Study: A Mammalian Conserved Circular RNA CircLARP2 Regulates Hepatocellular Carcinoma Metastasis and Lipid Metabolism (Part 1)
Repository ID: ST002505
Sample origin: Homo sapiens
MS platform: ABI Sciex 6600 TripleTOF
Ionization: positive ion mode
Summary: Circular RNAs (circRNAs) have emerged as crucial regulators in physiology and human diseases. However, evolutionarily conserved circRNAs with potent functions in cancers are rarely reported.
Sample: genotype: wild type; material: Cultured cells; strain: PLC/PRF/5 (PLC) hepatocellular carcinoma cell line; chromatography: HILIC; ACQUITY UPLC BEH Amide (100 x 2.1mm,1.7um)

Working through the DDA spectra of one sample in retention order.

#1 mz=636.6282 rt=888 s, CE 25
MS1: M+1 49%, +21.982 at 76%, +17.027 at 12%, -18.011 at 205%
mz:81.0700 ab:48 C6H9+
mz:83.0857 ab:40 C6H11+
mz:95.0856 ab:58 C7H11+
mz:97.1011 ab:40 C7H13+
mz:107.0860 ab:29 C8H11+
mz:109.1010 ab:35 C8H13+
mz:123.1167 ab:22
mz:135.1158 ab:24
mz:184.0730 ab:24
mz:233.2273 ab:32 C17H29+
mz:238.2524 ab:25
mz:250.2526 ab:654 C17H32N+
mz:251.2362 ab:96 C17H31O+
mz:252.2693 ab:58 C17H34N+
mz:264.2681 ab:545 C18H34N+
mz:268.2632 ab:588 C17H34NO+
mz:268.2989 ab:52
mz:269.3035 ab:42
mz:282.2795 ab:81 C18H36NO+
mz:286.2727 ab:156
mz:368.3889 ab:94 C24H50NO+
mz:410.3984 ab:23
mz:600.6054 ab:25
mz:601.5168 ab:26
mz:618.6194 ab:245 C41H80NO2+
mz:636.6288 ab:999 C41H82NO3+ (precursor)
Best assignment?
Fragments are those of a ceramide. Mass fits Cer 41:1;O2, C41H81NO3, as [M+H]+. Only the total of carbons and double bonds is known.

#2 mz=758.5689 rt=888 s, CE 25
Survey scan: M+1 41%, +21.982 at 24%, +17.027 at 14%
mz:86.0967 ab:31
mz:184.0729 ab:999 C5H15NO4P+
mz:299.0608 ab:38
mz:758.5656 ab:55 C42H81NO8P+ (precursor)
Which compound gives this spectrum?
Fragments are those of a phosphatidylcholine. Mass fits PC 34:2, C42H80NO8P, as [M+H]+.

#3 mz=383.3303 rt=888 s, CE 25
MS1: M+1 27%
mz:81.0703 ab:46 C6H9+
mz:83.0858 ab:13 C6H11+
mz:85.1015 ab:15 C6H13+
mz:90.9770 ab:6
mz:95.0857 ab:31 C7H11+
mz:97.1013 ab:11 C7H13+
mz:109.1014 ab:23 C8H13+
mz:111.1167 ab:7 C8H15+
mz:121.0645 ab:8 C8H9O+
mz:123.1161 ab:10 C9H15+
mz:127.1113 ab:8 C8H15O+
mz:135.1166 ab:7 C10H15+
mz:137.1324 ab:8 C10H17+
mz:149.1325 ab:7 C11H17+
mz:155.1426 ab:8 C10H19O+
mz:157.1008 ab:14 C12H13+
mz:161.0956 ab:5 C11H13O+
mz:163.1475 ab:11 C12H19+
mz:175.1106 ab:19
mz:246.9470 ab:5
mz:247.2411 ab:20
mz:327.0775 ab:20
mz:365.3189 ab:21
mz:383.3299 ab:999 C27H43O+ (precursor)
Which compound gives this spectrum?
The ion is C27H43O+. Class: Steroids and steroid derivatives. (p = 1.00).
Chance of each structure: 3,5-cholestadien-7-one, CC(C)CCCC(C)C1CCC2C3C(=O)C=C4C=CCCC4(C)C3CCC12C as [M+H]+: 15% | Cholest-4,6-Dien-3-One, CC(C)CCCC(C)C1CCC2C3C=CC4=CC(=O)CCC4(C)C3CCC12C as [M+H]+: 15% | CC(C)CCCC(C)C1CCC2C3C(C=O)=C4C=CCCC4(C)C3CCC12C as [M+H]+: 4% | 7-Oxocholesterol, CC(C)CCCC(C)C1CCC2C3C(=O)C=C4CC(O)CCC4(C)C3CCC12C as [M+H-H2O]+: 4% | none of these: 62%

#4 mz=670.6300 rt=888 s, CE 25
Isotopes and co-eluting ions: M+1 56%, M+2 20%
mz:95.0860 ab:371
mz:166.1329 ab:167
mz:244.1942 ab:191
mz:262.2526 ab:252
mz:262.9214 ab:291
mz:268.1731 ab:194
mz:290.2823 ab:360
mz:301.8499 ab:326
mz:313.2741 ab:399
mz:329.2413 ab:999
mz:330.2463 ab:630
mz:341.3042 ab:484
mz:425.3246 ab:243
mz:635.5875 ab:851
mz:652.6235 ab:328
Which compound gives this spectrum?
Unassigned.

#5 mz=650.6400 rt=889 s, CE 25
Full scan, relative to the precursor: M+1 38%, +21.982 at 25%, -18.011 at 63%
mz:81.0705 ab:38
mz:95.0858 ab:49 C7H11+
mz:121.1006 ab:33
mz:264.2680 ab:188 C18H34N+
mz:266.2834 ab:44
mz:282.2786 ab:323 C18H36NO+
mz:284.2942 ab:84 C18H38NO+
mz:300.2895 ab:160 C18H38NO2+
mz:302.3055 ab:58 C18H40NO2+
mz:368.3875 ab:136
mz:614.6227 ab:78 C42H80NO+
mz:632.6328 ab:999 C42H82NO2+
What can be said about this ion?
[M+H]+ of Cer 42:1;O2, C42H83NO3. (p = 0.97)

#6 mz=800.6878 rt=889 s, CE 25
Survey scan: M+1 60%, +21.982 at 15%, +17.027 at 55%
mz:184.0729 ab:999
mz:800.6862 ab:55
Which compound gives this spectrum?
No confident match or formula.

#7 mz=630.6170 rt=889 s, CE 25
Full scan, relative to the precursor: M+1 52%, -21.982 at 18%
mz:95.0858 ab:30
mz:252.2683 ab:94 C17H34N+
mz:262.2524 ab:345 C18H32N+
mz:264.2681 ab:999 C18H34N+
mz:280.2631 ab:71 C18H34NO+
mz:282.2787 ab:150 C18H36NO+
mz:612.6066 ab:296 C42H78NO+
mz:630.6148 ab:322 C42H80NO2+ (precursor)
What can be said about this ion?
Cer 42:2;O2, C42H81NO3, [M+H-H2O]+; ceramide by its class-specific fragments.

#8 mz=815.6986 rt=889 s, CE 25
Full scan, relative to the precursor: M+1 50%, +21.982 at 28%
mz:86.0968 ab:31
mz:184.0729 ab:999 C5H15NO4P+
Best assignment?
C47H96N2O6P+; most likely C47H95N2O6P as [M+H]+. No structure assigned. Class: Sphingolipids. (p = 0.95)

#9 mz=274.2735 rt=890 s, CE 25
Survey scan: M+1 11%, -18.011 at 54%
mz:90.9766 ab:7
mz:106.0865 ab:6 C4H12NO2+
mz:256.2631 ab:12 C16H34NO+
mz:274.2733 ab:999 C16H36NO2+ (precursor)
Annotation?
The ion is C16H36NO2+. (p = 1.00).
Chance of each structure: Palmitic acid, CCCCCCCCCCCCCCCC(=O)O as [M+NH4]+: 30% | Lauryldiethanolamine, CCCCCCCCCCCCN(CCO)CCO as [M+H]+: 5% | none of these: 65%

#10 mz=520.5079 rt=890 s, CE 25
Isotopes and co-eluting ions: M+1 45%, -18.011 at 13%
mz:81.0705 ab:50 C6H9+
mz:83.0860 ab:60 C6H11+
mz:89.0602 ab:46
mz:95.0858 ab:72 C7H11+
mz:97.1015 ab:61 C7H13+
mz:109.1012 ab:36
mz:121.1012 ab:67 C9H13+
mz:133.0858 ab:46
mz:135.1166 ab:65 C10H15+
mz:252.2681 ab:81 C17H34N+
mz:256.2637 ab:46 C16H34NO+
mz:264.2680 ab:851 C18H34N+
mz:280.2627 ab:350
mz:282.2782 ab:146
mz:502.4973 ab:999 C34H64NO+
mz:520.5082 ab:838 C34H66NO2+ (precursor)
What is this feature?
Fragments are those of a ceramide. Mass fits Cer 18:1;O2/16:0, C34H67NO3, as [M+H-H2O]+. Double-bond positions are not determined.

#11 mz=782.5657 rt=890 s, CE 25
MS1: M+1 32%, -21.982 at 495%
mz:86.0968 ab:299 C5H12N+
mz:95.0856 ab:32
mz:102.1277 ab:46 C6H16N+
mz:146.9815 ab:999 C2H5NaO4P+
mz:184.0730 ab:553
mz:363.2845 ab:31
mz:467.2530 ab:41 C23H41NaO6P+
mz:577.5168 ab:360 C35H70NaO4+
mz:599.4993 ab:987
mz:723.4920 ab:763 C39H73NaO8P+
mz:782.5652 ab:958 C42H82NNaO8P+ (precursor)
Best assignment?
[M+Na]+ of PC 34:1, C42H82NO8P. (p = 0.96)

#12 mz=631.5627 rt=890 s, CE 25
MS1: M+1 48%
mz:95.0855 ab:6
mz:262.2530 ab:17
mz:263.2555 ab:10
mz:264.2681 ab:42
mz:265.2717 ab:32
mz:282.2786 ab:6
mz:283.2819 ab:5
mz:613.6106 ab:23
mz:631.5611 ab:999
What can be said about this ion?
Not annotated.

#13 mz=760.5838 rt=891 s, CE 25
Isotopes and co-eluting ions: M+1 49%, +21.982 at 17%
mz:184.0728 ab:999 C5H15NO4P+
mz:760.5832 ab:60 C42H83NO8P+ (precursor)
What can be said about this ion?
C42H83NO8P+; most likely C42H82NO8P as [M+H]+. No structure assigned. Class: Glycerophospholipids. (p = 0.94)

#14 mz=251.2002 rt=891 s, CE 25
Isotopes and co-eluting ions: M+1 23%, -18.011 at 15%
mz:79.0546 ab:59 C6H7+
mz:81.0703 ab:91 C6H9+
mz:85.1015 ab:44 C6H13+
mz:93.0702 ab:69 C7H9+
mz:95.0858 ab:108 C7H11+
mz:97.0649 ab:65 C6H9O+
mz:107.0854 ab:72 C8H11+
mz:109.1014 ab:70 C8H13+
mz:113.0962 ab:67 C7H13O+
mz:119.0856 ab:77 C9H11+
mz:121.1012 ab:116 C9H13+
mz:123.1169 ab:50 C9H15+
mz:127.1115 ab:62 C8H15O+
mz:131.0856 ab:46 C10H11+
mz:133.1009 ab:74 C10H13+
mz:135.0803 ab:108 C9H11O+
mz:135.1168 ab:70 C10H15+
mz:141.1272 ab:49 C9H17O+
mz:147.1165 ab:57 C11H15+
mz:149.0959 ab:50 C10H13O+
mz:149.1325 ab:45 C11H17+
mz:155.1427 ab:46 C10H19O+
mz:159.1170 ab:50
mz:167.1426 ab:44 C11H19O+
mz:191.1786 ab:50
mz:215.1789 ab:199 C16H23+
mz:233.1895 ab:212 C16H25O+
mz:251.2000 ab:999 C16H27O2+ (precursor)
What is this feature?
The ion is C16H27O2+. (p = 1.00)

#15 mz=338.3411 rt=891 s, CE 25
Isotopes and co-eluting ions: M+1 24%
mz:81.0703 ab:105 C6H9+
mz:83.0859 ab:197 C6H11+
mz:85.1015 ab:48 C6H13+
mz:95.0859 ab:157 C7H11+
mz:97.0648 ab:41 C6H9O+
mz:97.1014 ab:194 C7H13+
mz:100.0759 ab:60 C5H10NO+
mz:107.0857 ab:42 C8H11+
mz:109.1013 ab:108 C8H13+
mz:111.0803 ab:37 C7H11O+
mz:111.1169 ab:113 C8H15+
mz:114.0915 ab:67 C6H12NO+
mz:121.1012 ab:83 C9H13+
mz:123.1168 ab:57 C9H15+
mz:125.0958 ab:36 C8H13O+
mz:125.1319 ab:44 C9H17+
mz:128.1068 ab:65 C7H14NO+
mz:135.1168 ab:121 C10H15+
mz:137.1322 ab:36 C10H17+
mz:139.1113 ab:38 C9H15O+
mz:142.1221 ab:39 C8H16NO+
mz:149.1325 ab:85 C11H17+
mz:163.1474 ab:42 C12H19+
mz:177.1635 ab:45 C13H21+
mz:265.2524 ab:34 C18H33O+
mz:303.3041 ab:208 C22H39+
mz:321.3147 ab:257 C22H41O+
mz:338.3410 ab:999 C22H44NO+ (precursor)
Annotation?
C22H44NO+; most likely C22H43NO as [M+H]+. No structure assigned. Class: Fatty Acyls. (p = 0.98)

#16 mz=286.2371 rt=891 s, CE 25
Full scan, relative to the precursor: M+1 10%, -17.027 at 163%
mz:81.0702 ab:72 C6H9+
mz:85.1017 ab:34
mz:90.9771 ab:30
mz:95.0858 ab:64 C7H11+
mz:97.0652 ab:35
mz:109.1013 ab:45 C8H13+
mz:121.1014 ab:52 C9H13+
mz:123.1165 ab:32
mz:127.1116 ab:32
mz:135.1169 ab:43 C10H15+
mz:141.1271 ab:168 C9H17O+
mz:155.1425 ab:142 C10H19O+
mz:205.1948 ab:87 C15H25+
mz:213.8161 ab:40
mz:215.1798 ab:88 C16H23+
mz:220.9064 ab:44
mz:223.2053 ab:153 C15H27O+
mz:226.1799 ab:88 C13H24NO2+
mz:233.1896 ab:135 C16H25O+
mz:251.2000 ab:999 C16H27O2+
mz:268.2624 ab:31
mz:269.2109 ab:836 C16H29O3+
mz:269.2450 ab:39
What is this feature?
C16H32NO3+; most likely C16H28O3 as [M+NH4]+. No structure assigned. (p = 0.85)

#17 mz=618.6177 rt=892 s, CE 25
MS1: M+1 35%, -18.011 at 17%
mz:238.2524 ab:50 C16H32N+
mz:250.2524 ab:490 C17H32N+
mz:252.2675 ab:125
mz:264.2681 ab:999 C18H34N+
mz:268.2629 ab:160 C17H34NO+
mz:282.2785 ab:152 C18H36NO+
mz:368.3901 ab:31
mz:600.6064 ab:110 C41H78NO+
mz:618.6213 ab:355 C41H80NO2+ (precursor)
Identity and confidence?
Fragments are those of a ceramide. Mass fits Cer 41:1;O2, C41H81NO3, as [M+H-H2O]+.

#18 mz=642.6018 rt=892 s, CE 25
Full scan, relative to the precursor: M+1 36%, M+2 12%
mz:83.0860 ab:50 C6H11+
mz:85.1012 ab:67 C6H13+
mz:94.0616 ab:39
mz:95.0857 ab:127 C7H11+
mz:97.1014 ab:51 C7H13+
mz:109.1010 ab:82 C8H13+
mz:123.1167 ab:48 C9H15+
mz:125.9400 ab:39
mz:195.9679 ab:45
mz:264.2678 ab:118
mz:267.2652 ab:39
mz:279.3259 ab:43
mz:292.2994 ab:85 C20H38N+
mz:313.2739 ab:115 C19H37O3+
mz:341.3048 ab:999 C21H41O3+
mz:369.2964 ab:56
mz:565.0447 ab:50
mz:607.5660 ab:844 C39H75O4+
Best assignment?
Level 3: DG 18:0_18:0 | C39H76O5 | [M+NH4]+. Branching and the place of the chain on the backbone are not determined.

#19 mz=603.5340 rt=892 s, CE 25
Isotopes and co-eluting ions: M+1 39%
mz:79.0544 ab:22 C6H7+
mz:81.0703 ab:135 C6H9+
mz:83.0859 ab:123 C6H11+
mz:85.1012 ab:27 C6H13+
mz:90.9768 ab:24
mz:93.0701 ab:24 C7H9+
mz:95.0858 ab:200 C7H11+
mz:97.1016 ab:98 C7H13+
mz:107.0855 ab:31 C8H11+
mz:109.1014 ab:122 C8H13+
mz:111.0805 ab:14 C7H11O+
mz:111.1170 ab:64 C8H15+
mz:121.1010 ab:102 C9H13+
mz:123.1171 ab:60 C9H15+
mz:125.1326 ab:15 C9H17+
mz:135.1167 ab:85 C10H15+
mz:137.1319 ab:23 C10H17+
mz:149.1324 ab:57 C11H17+
mz:151.1481 ab:27 C11H19+
mz:163.1471 ab:17
mz:165.1630 ab:17 C12H21+
mz:247.2425 ab:43 C18H31+
mz:252.2683 ab:24
mz:253.2703 ab:15
mz:265.2515 ab:118
mz:305.1414 ab:15
mz:333.1691 ab:21
mz:603.5325 ab:999 C39H71O4+ (precursor)
What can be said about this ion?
C39H71O4+; most likely C39H72O5 as [M+H-H2O]+. No structure assigned. Class: Glycerolipids. (p = 0.96)

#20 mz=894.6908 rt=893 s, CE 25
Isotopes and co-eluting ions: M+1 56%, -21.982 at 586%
mz:86.0968 ab:292 C5H12N+
mz:146.9815 ab:958 C2H5NaO4P+
mz:184.0728 ab:47
mz:467.2535 ab:40 C23H41NaO6P+
mz:689.6434 ab:337
mz:711.6248 ab:957 C45H84NaO4+
mz:835.6170 ab:696 C47H89NaO8P+
mz:894.6907 ab:999 C50H98NNaO8P+ (precursor)
Annotation?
[M+Na]+ of PC 42:1, C50H98NO8P. This ion alone may not settle the call. (p = 0.93)

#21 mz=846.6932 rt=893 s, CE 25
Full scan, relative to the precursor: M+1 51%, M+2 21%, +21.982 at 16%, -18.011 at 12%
mz:86.0968 ab:36
mz:184.0729 ab:999 C5H15NO4P+
mz:185.0764 ab:53
mz:186.0775 ab:32
mz:846.6968 ab:57 C48H97NO8P+ (precursor)
Identity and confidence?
Level 3: PC 40:0 | C48H96NO8P | [M+H]+. Sum composition; the individual chains are not resolved.

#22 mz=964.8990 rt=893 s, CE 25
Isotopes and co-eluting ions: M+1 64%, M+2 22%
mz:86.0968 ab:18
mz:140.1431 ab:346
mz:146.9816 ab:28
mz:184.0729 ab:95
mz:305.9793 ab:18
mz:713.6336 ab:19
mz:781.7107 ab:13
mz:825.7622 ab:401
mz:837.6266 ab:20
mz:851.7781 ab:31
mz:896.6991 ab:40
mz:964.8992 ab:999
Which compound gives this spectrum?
Unknown.
